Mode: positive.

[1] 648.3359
strong (>30%): 648.3339 [C32H51NNaO11+ precursor] 472.3011 [C26H43NNaO5+ (loss of C6H8O6)]
medium (5-30%): 473.3066 300.1400 [C12H23NNaO6+]
weak (<5%): 580.2960 527.2412 515.2156 478.6718 473.2400 454.2871 342.1976 315.1232 299.1393 252.0498
Which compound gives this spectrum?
Ion C32H51NNaO11+, likely [M+Na]+ of C32H51NO11; structure open. Class: Steroids and steroid derivatives. tR 41.8 min.
Structure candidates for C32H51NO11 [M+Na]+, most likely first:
Glycochenodeoxycholic acid 3-glucuronide, CC(CCC(=O)NCC(=O)O)C1CCC2C3C(O)CC4CC(OC5OC(C(=O)O)C(O)C(O)C5O)CCC4(C)C3CCC12C, p=25%
CC(CCC(=O)NCC(=O)O)C1CCC2C3CCC4CC(OC5OC(C(=O)O)C(O)C(O)C5O)CCC4(C)C3CC(O)C12C (in silico), p=6%
none of these, p=69%

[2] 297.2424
strong (>30%): 135.1165 [C10H15+ (loss of C8H18O3)] 107.0850 [C8H11+ (loss of C10H22O3)] 83.0857 [C6H11+] 45.0340 [C2H5O+]
medium (5-30%): 209.1890 [C14H25O+ (loss of C4H8O2)] 153.1260 149.1320 [C11H17+ (loss of C7H16O3)] 141.0912 [C8H13O2+ (loss of C10H20O)] 121.1005 [C9H13+ (loss of C9H20O3)] 109.1011 [C8H13+ (loss of C10H20O3)] 95.0855 [C7H11+] 93.0699 [C7H9+] 57.0704 [C4H9+] 43.0547 [C3H7+]
Annotation?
The ion is C18H33O3+. tR 41.9 min.

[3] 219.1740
strong (>30%): 219.1734 [C15H23O+ precursor] 203.1418 [C14H19O+ (loss of CH4)] 119.0853 [C9H11+ (loss of C6H12O)]
medium (5-30%): 161.1322 [C12H17+ (loss of C3H6O)] 133.1007 [C10H13+ (loss of C5H10O)] 121.1009 [C9H13+ (loss of C6H10O)] 105.0702 [C8H9+ (loss of C7H14O)] 55.0542 [C4H7+ (loss of C11H16O)]
weak (<5%): 175.1470 [C13H19+ (loss of C2H4O)] 147.1170 [C11H15+ (loss of C4H8O)] 107.0848 [C8H11+ (loss of C7H12O)] 91.0547 [C7H7+ (loss of C8H16O)] 69.0699 [C5H9+ (loss of C10H14O)] 41.0383
Annotation?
The ion is C15H23O+. tR 42.0 min.

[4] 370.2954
strong (>30%): 370.2939 [C21H40NO4+ precursor] 85.0285 [C4H5O2+]
medium (5-30%): 311.2198 [C18H31O4+ (loss of C3H9N)] 60.0811 [C3H10N+]
weak (<5%): 144.1012
What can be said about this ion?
Level 3: CAR 14:1 | C21H39NO4 | [M+H]+. tR 42.1 min.

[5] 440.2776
strong (>30%): 440.2759 [C20H43NO7P+ precursor] 184.0728 [C5H15NO4P+] 104.1071 [C5H14NO+]
medium (5-30%): 422.2647 [C20H41NO6P+ (loss of H2O)] 86.0965 [C5H12N+]
weak (<5%): 258.1083 257.2094 60.0810
What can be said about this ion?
Fragments are those of a lysophosphatidylcholine. Mass fits LPC 12:0, C20H42NO7P, as [M+H]+. tR 42.2 min.

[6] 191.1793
strong (>30%): 135.1164 [C10H15+ (loss of C4H8)] 121.1008 [C9H13+ (loss of C5H10)] 119.0851 [C9H11+ (loss of C5H12)] 107.0853 [C8H11+ (loss of C6H12)] 105.0699 [C8H9+ (loss of C6H14)] 93.0697 [C7H9+ (loss of C7H14)] 91.0542 [C7H7+ (loss of C7H16)] 79.0542 [C6H7+ (loss of C8H16)] 77.0387 [C6H5+ (loss of C8H18)] 55.0545 [C4H7+ (loss of C10H16)] 43.0547 [C3H7+ (loss of C11H16)] 41.0390 [C3H5+ (loss of C11H18)]
medium (5-30%): 133.1005 [C10H13+ (loss of C4H10)] 69.0701 [C5H9+ (loss of C9H14)]
Identity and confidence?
The ion is C14H23+. tR 42.3 min.

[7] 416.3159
strong (>30%): 323.2717 [C24H35+ (loss of C2H7NO3)] 76.0394 [C2H6NO2+]
medium (5-30%): 416.3147 [C26H42NO3+ precursor] 341.2823 [C24H37O+ (loss of C2H5NO2)] 229.1929 227.1785 [C17H23+ (loss of C9H19NO3)] 213.1622 187.1474 [C14H19+] 175.1472 [C13H19+] 135.1161 [C10H15+] 107.0850 [C8H11+] 85.0643 [C5H9O+] 81.0696 [C6H9+]
weak (<5%): 215.1789 [C16H23+]
Best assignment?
The ion is C26H42NO3+. tR 42.3 min.

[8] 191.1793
strong (>30%): 135.1165 [C10H15+ (loss of C4H8)] 121.1008 [C9H13+ (loss of C5H10)] 119.0852 [C9H11+ (loss of C5H12)] 107.0852 [C8H11+ (loss of C6H12)] 105.0698 [C8H9+ (loss of C6H14)] 93.0698 [C7H9+ (loss of C7H14)] 91.0542 [C7H7+ (loss of C7H16)] 79.0540 [C6H7+ (loss of C8H16)] 77.0387 [C6H5+ (loss of C8H18)] 55.0545 [C4H7+ (loss of C10H16)] 43.0546 [C3H7+ (loss of C11H16)] 41.0390 [C3H5+ (loss of C11H18)]
medium (5-30%): 133.1007 [C10H13+ (loss of C4H10)] 69.0700 [C5H9+ (loss of C9H14)]
Best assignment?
The ion is C14H23+. tR 42.3 min.

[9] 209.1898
strong (>30%): 209.1889 [C14H25O+ precursor] 153.1267 [C10H17O+ (loss of C4H8)] 135.1162 [C10H15+ (loss of C4H10O)] 125.0958 [C8H13O+ (loss of C6H12)] 111.0796 [C7H11O+ (loss of C7H14)] 109.1009 [C8H13+ (loss of C6H12O)] 107.0850 [C8H11+ (loss of C6H14O)] 97.0649 [C6H9O+ (loss of C8H16)] 95.0855 [C7H11+ (loss of C7H14O)] 69.0697 [C5H9+ (loss of C9H16O)] 59.0493 [C3H7O+ (loss of C11H18)] 57.0702 [C4H9+ (loss of C10H16O)] 43.0546 [C3H7+ (loss of C11H18O)] 43.0182 [C2H3O+ (loss of C12H22)]
Best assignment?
The ion is C14H25O+. tR 42.3 min.

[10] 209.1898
strong (>30%): 209.1890 [C14H25O+ precursor] 153.1268 [C10H17O+ (loss of C4H8)] 135.1163 [C10H15+ (loss of C4H10O)] 125.0957 [C8H13O+ (loss of C6H12)] 107.0852 [C8H11+ (loss of C6H14O)] 95.0853 [C7H11+ (loss of C7H14O)] 83.0854 [C6H11+ (loss of C8H14O)] 69.0699 [C5H9+ (loss of C9H16O)] 59.0491 [C3H7O+ (loss of C11H18)] 57.0700 [C4H9+ (loss of C10H16O)] 55.0545 [C4H7+ (loss of C10H18O)] 43.0546 [C3H7+ (loss of C11H18O)] 43.0182 [C2H3O+ (loss of C12H22)]
medium (5-30%): 93.0699 [C7H9+ (loss of C7H16O)]
Annotation?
The ion is C14H25O+. tR 42.3 min.

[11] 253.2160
strong (>30%): 209.1880 153.1268 [C10H17O+ (loss of C6H12O)] 141.0904 [C8H13O2+ (loss of C8H16)] 135.1161 [C10H15+ (loss of C6H14O2)] 127.0753 [C7H11O2+ (loss of C9H18)] 125.0961 [C8H13O+ (loss of C8H16O)] 107.0850 [C8H11+ (loss of C8H18O2)] 95.0858 [C7H11+ (loss of C9H18O2)] 83.0854 [C6H11+ (loss of C10H18O2)] 69.0695 [C5H9+ (loss of C11H20O2)] 57.0699 [C4H9+ (loss of C12H20O2)] 43.0546 [C3H7+]
medium (5-30%): 121.1013 [C9H13+ (loss of C7H16O2)] 55.0543 [C4H7+ (loss of C12H22O2)]
Identity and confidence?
Ion C16H29O2+, likely [M+H]+ of C16H28O2; structure open. tR 42.3 min.

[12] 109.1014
strong (>30%): 67.0548 [C5H7+ (loss of C3H6)] 55.0546 [C4H7+ (loss of C4H6)] 43.0544 [C3H7+ (loss of C5H6)] 41.0393 [C3H5+ (loss of C5H8)]
medium (5-30%): 109.1013 [C8H13+ precursor] 94.0781 81.0697 [C6H9+ (loss of C2H4)] 79.0544 [C6H7+ (loss of C2H6)] 69.0699 [C5H9+ (loss of C3H4)] 65.0389 [C5H5+ (loss of C3H8)]
weak (<5%): 93.0581 91.0529 66.0424 53.0377
What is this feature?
The ion is C8H13+. tR 42.4 min.

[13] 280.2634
strong (>30%): 280.2621 [C18H34NO+ precursor] 81.0699 [C6H9+ (loss of C12H25NO)] 69.0699 [C5H9+] 56.0496 [C3H6N+] 55.0545 [C4H7+]
medium (5-30%): 262.2523 [C18H32N+ (loss of H2O)] 250.2522 [C17H32N+ (loss of CH2O)] 109.1007 [C8H13+ (loss of C10H21NO)] 95.0849 [C7H11+ (loss of C11H23NO)] 86.0596 [C4H8NO+ (loss of C14H26)] 83.0859 [C6H11+ (loss of C12H23NO)] 82.0655 [C5H8N+ (loss of C13H26O)] 67.0545 [C5H7+] 58.0294 [C2H4NO+]
Identity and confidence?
The ion is C18H34NO+. tR 42.6 min.

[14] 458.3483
strong (>30%): 458.3472 [C25H48NO6+ precursor]
medium (5-30%): 297.2411 [C18H33O3+ (loss of C7H15NO3)] 85.0284 [C4H5O2+] 60.0811 [C3H10N+]
weak (<5%): 381.2621 [C22H37O5+ (loss of C3H11NO)] 353.2676 [C21H37O4+ (loss of C4H11NO2)] 298.2443 279.2313 [C18H31O2+ (loss of C7H17NO4)] 251.2361 [C17H31O+] 233.2250 [C17H29+] 144.1014 [C7H14NO2+] 95.0855 [C7H11+] 81.0695 [C6H9+] 57.0698 [C4H9+]
Which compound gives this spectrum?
Fragments are those of a acylcarnitine. Mass fits CAR 18:1;O2, C25H47NO6, as [M+H]+. tR 42.6 min.

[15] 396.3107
strong (>30%): 396.3098 [C23H42NO4+ precursor] 85.0285 [C4H5O2+]
medium (5-30%): 69.0699 [C5H9+] 60.0812 [C3H10N+]
weak (<5%): 235.2041 217.1938 147.1158 144.1014 [C7H14NO2+] 137.1324 97.1016 95.0857 83.0858 [C6H11+] 81.0701 55.0546
Which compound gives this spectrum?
acylcarnitine; CAR 16:2; C23H41NO4; [M+H]+. tR 42.6 min.

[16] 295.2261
strong (>30%): 295.2268 [C18H31O3+ precursor] 277.2122 121.1002 [C9H13+ (loss of C9H18O3)] 119.0855 [C9H11+ (loss of C9H20O3)] 95.0850 [C7H11+] 95.0487 [C6H7O+] 93.0696 [C7H9+] 91.0535 [C7H7+] 81.0699 [C6H9+] 79.0545 [C6H7+] 69.0700 [C5H9+] 67.0542 [C5H7+] 55.0541 [C4H7+] 43.0547 [C3H7+]
What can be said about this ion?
The ion is C18H31O3+. tR 42.7 min.

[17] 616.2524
strong (>30%): 616.2504 [C33H37F3NO7+ precursor] 598.2380 [C33H35F3NO6+ (loss of H2O)]
medium (5-30%): 599.2483 [C33H36F3NO6+•] 543.2203
weak (<5%): 584.2588 581.2394 580.2246 554.2481 [C32H35F3NO4+ (loss of CH2O3)] 544.2236 525.2141 302.1176 301.1126 300.1068 [C13H18NO7+] 241.0938
Best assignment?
Level 4: C33H37F3NO7+. tR 42.7 min.

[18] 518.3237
strong (>30%): 518.3255 [C26H49NO7P+ precursor] 184.0739 [C5H15NO4P+] 104.1082
medium (5-30%): 500.3082 86.0968 [C5H12N+] 86.0611
weak (<5%): 343.2184 335.2567 [C21H35O3+ (loss of C5H14NO4P)] 227.1432 166.0640 144.0922 133.0862 105.1125 81.0719
Annotation?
Lipid: LPC 18:3 (C26H48NO7P, [M+H]+). tR 42.9 min.

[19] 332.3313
strong (>30%): 119.0853 [C9H11+]
medium (5-30%): 332.3296 [C23H42N+ precursor] 212.2362 [C14H30N+ (loss of C9H12)] 58.0649 [C3H8N+]
weak (<5%): 91.0539
What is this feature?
The ion is C23H42N+. Class: Benzene and substituted derivatives. tR 43.0 min.

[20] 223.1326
strong (>30%): 223.1317 [C13H19O3+ precursor] 167.0697 [C9H11O3+ (loss of C4H8)] 153.0539 [C8H9O3+ (loss of C5H10)] 135.0438 [C8H7O2+ (loss of C5H12O)] 57.0702 [C4H9+ (loss of C9H10O3)]
medium (5-30%): 191.1068 [C12H15O2+ (loss of CH4O)] 137.0586 [C8H9O2+ (loss of C5H10O)] 123.0437 [C7H7O2+ (loss of C6H12O)] 121.0279 [C7H5O2+ (loss of C6H14O)] 81.0699 [C6H9+ (loss of C7H10O3)] 79.0543 [C6H7+ (loss of C7H12O3)] 65.0387 [C5H5+ (loss of C8H14O3)] 43.0179 [C2H3O+ (loss of C11H16O2)] 41.0392 [C3H5+ (loss of C10H14O3)]
What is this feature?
The ion is C13H19O3+. tR 43.1 min.

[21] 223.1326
strong (>30%): 223.1322 [C13H19O3+ precursor] 167.0695 [C9H11O3+ (loss of C4H8)] 153.0541 [C8H9O3+ (loss of C5H10)] 135.0435 [C8H7O2+ (loss of C5H12O)] 57.0703 [C4H9+ (loss of C9H10O3)]
medium (5-30%): 193.1213 [C12H17O2+ (loss of CH2O)] 137.0593 [C8H9O2+ (loss of C5H10O)] 123.0440 [C7H7O2+ (loss of C6H12O)] 121.0278 [C7H5O2+ (loss of C6H14O)] 71.0858 [C5H11+ (loss of C8H8O3)] 65.0384 [C5H5+ (loss of C8H14O3)] 43.0545 [C3H7+ (loss of C10H12O3)] 43.0183 [C2H3O+ (loss of C11H16O2)] 41.0390 [C3H5+ (loss of C10H14O3)]
What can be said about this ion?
The ion is C13H19O3+. tR 43.1 min.

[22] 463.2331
strong (>30%): 287.1999 [C19H27O2+ (loss of C6H8O6)] 205.1215 [C13H17O2+] 191.1059 [C12H15O2+] 141.0180 [C6H5O4+]
medium (5-30%): 367.1389 [C18H23O8+ (loss of C7H12)] 288.2029 285.1839 [C19H25O2+ (loss of C6H10O6)] 245.1533 [C16H21O2+] 217.1218 [C14H17O2+] 165.0899 [C10H13O2+] 159.0280 [C6H7O5+] 113.0231 [C5H5O3+] 85.0282 [C4H5O2+]
weak (<5%): 206.1249
Identity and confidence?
The ion is C25H35O8+. tR 43.3 min.

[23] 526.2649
strong (>30%): 463.2322 [C25H35O8+ (loss of CH5NO2)] 287.1999 [C19H27O2+]
medium (5-30%): 464.2354 288.2030 205.1219 [C13H17O2+] 191.1056 [C12H15O2+] 141.0172 [C6H5O4+]
weak (<5%): 445.2208 367.1370 245.1520 [C16H21O2+] 159.0280 85.0285
Best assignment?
Ion C26H40NO10+, likely [M+NH4]+ of C26H36O10; structure open. Class: Prenol lipids. tR 43.3 min.

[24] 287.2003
strong (>30%): 227.1418 [C16H19O+ (loss of C3H8O)] 217.1217 [C14H17O2+ (loss of C5H10)] 205.1213 [C13H17O2+ (loss of C6H10)] 191.1057 [C12H15O2+ (loss of C7H12)] 175.0735 163.0736 149.0579
medium (5-30%): 287.1964 245.1548 203.1060 [C13H15O2+ (loss of C6H12)] 164.8727 145.0661 131.0497 [C9H7O+ (loss of C10H20O)] 109.1009 [C8H13+ (loss of C11H14O2)]
Best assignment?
The ion is C19H27O2+. Class: Prenol lipids. tR 43.4 min.

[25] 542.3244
strong (>30%): 542.3229 [C28H49NO7P+ precursor] 184.0727 [C5H15NO4P+] 104.1069 [C5H14NO+]
medium (5-30%): 524.3117 [C28H47NO6P+ (loss of H2O)]
weak (<5%): 481.2235 383.2557 258.1069 185.0762 86.0966
What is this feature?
Lipid: LPC 20:5 (C28H48NO7P, [M+H]+). Double-bond position and branching are not determined. tR 43.5 min.

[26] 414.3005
strong (>30%): 414.2994 [C26H40NO3+ precursor] 339.2673 [C24H35O+ (loss of C2H5NO2)] 321.2564 [C24H33+ (loss of C2H7NO3)] 215.1784 [C16H23+ (loss of C10H17NO3)] 201.1629 [C15H21+] 158.0805 [C7H12NO3+] 76.0394 [C2H6NO2+]
medium (5-30%): 189.1627 [C14H21+] 177.1266 [C12H17O+] 175.1472 [C13H19+] 161.1318 [C12H17+] 149.1318 [C11H17+] 147.1162 [C11H15+] 135.1164 [C10H15+]
Annotation?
The ion is C26H40NO3+. Class: Steroids and steroid derivatives. May be an in-source fragment. tR 43.6 min.

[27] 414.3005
strong (>30%): 414.2993 [C26H40NO3+ precursor] 339.2673 [C24H35O+ (loss of C2H5NO2)] 321.2565 [C24H33+ (loss of C2H7NO3)] 215.1784 [C16H23+ (loss of C10H17NO3)] 201.1628 [C15H21+] 158.0805 [C7H12NO3+] 76.0395 [C2H6NO2+]
medium (5-30%): 189.1631 [C14H21+] 175.1474 [C13H19+] 161.1318 [C12H17+] 149.1320 [C11H17+] 147.1164 [C11H15+] 135.1162 [C10H15+] 121.1008 [C9H13+]
Identity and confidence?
The ion is C26H40NO3+. Class: Steroids and steroid derivatives. May be an in-source fragment. tR 43.6 min.

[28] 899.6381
strong (>30%): 450.3210 [C26H44NO5+] 432.3105 [C26H42NO4+] 414.2999 [C26H40NO3+]
medium (5-30%): 899.6346 [C52H87N2O10+ precursor] 433.3132 415.3022
weak (<5%): 451.3243
Best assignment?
The ion is C52H87N2O10+. Class: Steroids and steroid derivatives. tR 43.7 min.

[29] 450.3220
strong (>30%): 414.2991 [C26H40NO3+ (loss of 2 H2O)]
medium (5-30%): 415.3026 339.2670 [C24H35O+ (loss of C2H9NO4)] 321.2563 [C24H33+ (loss of C2H11NO5)] 201.1627 [C15H21+] 158.0797 76.0392 [C2H6NO2+]
weak (<5%): 264.1585 252.1584 [C14H22NO3+ (loss of C12H22O2)] 238.1428 [C13H20NO3+] 215.1785 [C16H23+] 189.1629 [C14H21+] 175.1473 [C13H19+] 161.1317 [C12H17+]
Which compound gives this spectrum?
Neutral formula C26H43NO5 ([M+H]+); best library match Glycoursodeoxycholic acid, SMILES CC(CCC(=O)NCC(=O)O)C1CCC2C3C(O)CC4CC(O)CCC4(C)C3CCC12C. The spectrum does not separate it from glycodeoxycholic acid (CC(CCC(=O)NCC(=O)O)C1CCC2C3CCC4CC(O)CCC4(C)C3CC(O)C12C). Class: Lipids and lipid-like molecules > Steroids and steroid derivatives. tR 43.7 min.

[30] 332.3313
strong (>30%): 332.3300 [C23H42N+ precursor] 119.0855 [C9H11+]
medium (5-30%): 212.2363 [C14H30N+ (loss of C9H12)]
weak (<5%): 214.2520 120.0891 58.0653 [C3H8N+]
Identity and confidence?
The ion is C23H42N+. Class: Benzene and substituted derivatives. tR 43.9 min.

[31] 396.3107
strong (>30%): 396.3092 [C23H42NO4+ precursor] 85.0280 [C4H5O2+]
medium (5-30%): 307.1911 144.1020 [C7H14NO2+] 110.9725 109.1010 [C8H13+] 104.1071 [C5H14NO+] 97.1016 [C7H13+] 95.0860 [C7H11+] 91.0535 [C7H7+] 81.0684 60.0803 [C3H10N+]
weak (<5%): 329.1767 149.1308
What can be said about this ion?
The ion is C23H42NO4+. Class: Fatty Acyls. tR 44.0 min.

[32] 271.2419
strong (>30%): 271.2412 [C20H31+ precursor] 215.1794 [C16H23+ (loss of C4H8)] 175.1476 [C13H19+ (loss of C7H12)] 163.1493 161.1324 [C12H17+ (loss of C8H14)] 147.1163 [C11H15+ (loss of C9H16)] 121.1007 [C9H13+ (loss of C11H18)] 119.0844 [C9H11+ (loss of C11H20)] 109.1016 [C8H13+ (loss of C12H18)] 107.0849 [C8H11+ (loss of C12H20)] 95.0854 [C7H11+ (loss of C13H20)] 81.0700 [C6H9+ (loss of C14H22)]
medium (5-30%): 149.1316 [C11H17+ (loss of C9H14)] 105.0695 [C8H9+ (loss of C12H22)]
What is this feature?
The ion is C20H31+. tR 44.2 min.

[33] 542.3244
strong (>30%): 542.3245 [C28H49NO7P+ precursor] 184.0725 [C5H15NO4P+] 104.1070 [C5H14NO+]
medium (5-30%): 524.3128 [C28H47NO6P+ (loss of H2O)] 524.2607 498.3698 481.2245 367.2430 129.0547 [C6H9O3+] 44.0495 [C2H6N+]
weak (<5%): 383.2575 [C25H35O3+ (loss of C3H14NO4P)] 105.1109 91.0553 86.0966 [C5H12N+]
Identity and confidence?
Level 3: LPC 20:5 | C28H48NO7P | [M+H]+. Double-bond position and branching are not determined. tR 44.2 min.

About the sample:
Species: Homo sapiens
Mass spectrometer: 6545 Q-TOF LC/MS
Title: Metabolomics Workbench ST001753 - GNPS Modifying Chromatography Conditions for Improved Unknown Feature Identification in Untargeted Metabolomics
